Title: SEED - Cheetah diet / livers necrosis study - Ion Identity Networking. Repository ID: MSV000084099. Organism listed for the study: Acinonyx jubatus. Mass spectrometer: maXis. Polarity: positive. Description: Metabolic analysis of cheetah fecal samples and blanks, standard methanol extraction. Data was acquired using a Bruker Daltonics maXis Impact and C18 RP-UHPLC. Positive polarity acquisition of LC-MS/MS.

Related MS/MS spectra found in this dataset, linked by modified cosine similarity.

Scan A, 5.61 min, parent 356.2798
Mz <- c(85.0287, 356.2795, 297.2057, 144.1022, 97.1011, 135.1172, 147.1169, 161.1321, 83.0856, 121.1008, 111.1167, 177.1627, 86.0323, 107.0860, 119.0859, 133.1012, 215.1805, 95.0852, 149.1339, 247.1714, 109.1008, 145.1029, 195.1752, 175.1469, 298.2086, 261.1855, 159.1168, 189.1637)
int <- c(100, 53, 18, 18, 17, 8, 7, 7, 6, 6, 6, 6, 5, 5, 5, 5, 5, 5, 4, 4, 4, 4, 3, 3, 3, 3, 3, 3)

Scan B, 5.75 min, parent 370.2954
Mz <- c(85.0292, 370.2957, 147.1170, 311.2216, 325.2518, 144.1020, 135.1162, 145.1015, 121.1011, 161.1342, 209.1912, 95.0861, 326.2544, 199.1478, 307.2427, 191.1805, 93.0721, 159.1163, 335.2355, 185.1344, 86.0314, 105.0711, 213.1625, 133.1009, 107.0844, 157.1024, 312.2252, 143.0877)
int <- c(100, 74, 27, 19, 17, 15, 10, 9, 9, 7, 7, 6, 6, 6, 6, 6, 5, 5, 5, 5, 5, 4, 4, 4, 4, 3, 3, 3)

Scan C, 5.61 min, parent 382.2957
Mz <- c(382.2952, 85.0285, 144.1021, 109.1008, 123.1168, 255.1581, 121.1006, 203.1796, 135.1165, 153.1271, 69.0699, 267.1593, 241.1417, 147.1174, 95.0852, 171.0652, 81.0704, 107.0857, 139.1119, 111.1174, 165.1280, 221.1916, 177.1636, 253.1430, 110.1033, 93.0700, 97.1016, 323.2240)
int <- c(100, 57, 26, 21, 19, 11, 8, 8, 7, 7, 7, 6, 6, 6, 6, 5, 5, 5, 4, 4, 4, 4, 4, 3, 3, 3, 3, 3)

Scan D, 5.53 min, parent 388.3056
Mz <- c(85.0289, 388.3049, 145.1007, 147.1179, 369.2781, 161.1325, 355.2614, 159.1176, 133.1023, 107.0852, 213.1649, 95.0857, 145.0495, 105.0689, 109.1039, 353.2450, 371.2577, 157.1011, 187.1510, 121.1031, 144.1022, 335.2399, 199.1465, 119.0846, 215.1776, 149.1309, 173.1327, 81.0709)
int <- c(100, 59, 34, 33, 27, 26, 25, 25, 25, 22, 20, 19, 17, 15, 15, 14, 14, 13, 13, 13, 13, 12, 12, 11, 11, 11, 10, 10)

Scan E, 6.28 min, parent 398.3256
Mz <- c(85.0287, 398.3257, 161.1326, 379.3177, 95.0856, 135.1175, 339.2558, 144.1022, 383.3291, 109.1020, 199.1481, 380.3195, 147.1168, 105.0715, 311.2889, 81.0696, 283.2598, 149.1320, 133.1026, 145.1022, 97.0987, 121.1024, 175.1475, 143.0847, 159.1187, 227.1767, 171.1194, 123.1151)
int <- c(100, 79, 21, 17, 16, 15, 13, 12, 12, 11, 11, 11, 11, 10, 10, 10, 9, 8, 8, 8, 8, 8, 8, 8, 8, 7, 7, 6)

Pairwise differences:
D = B +H2O (18.0102)
B = A +CH2 (14.0157)
E = A +C3H6 (42.0458)
C = A +C2H2 (26.0159)

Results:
D: Level 3: CAR 14:0;O | C21H41NO5 | [M+H]+.
B: acylcarnitine; CAR 14:1; C21H39NO4; [M+H]+.
A: Assigned ions: 297.2057 C17H29O4+, 144.1022 C7H14NO2+, 97.1011 C7H13+, 85.0287 C4H5O2+. acylcarnitine; CAR 13:1; C20H37NO4; [M+H]+.
E: Level 3: CAR 16:1 | C23H43NO4 | [M+H]+.
C: Main product ions: 144.1021 C7H14NO2+, 123.1168 C9H15+, 109.1008 C8H13+, 85.0285 C4H5O2+. Composition C22H40NO4+; not identified further.
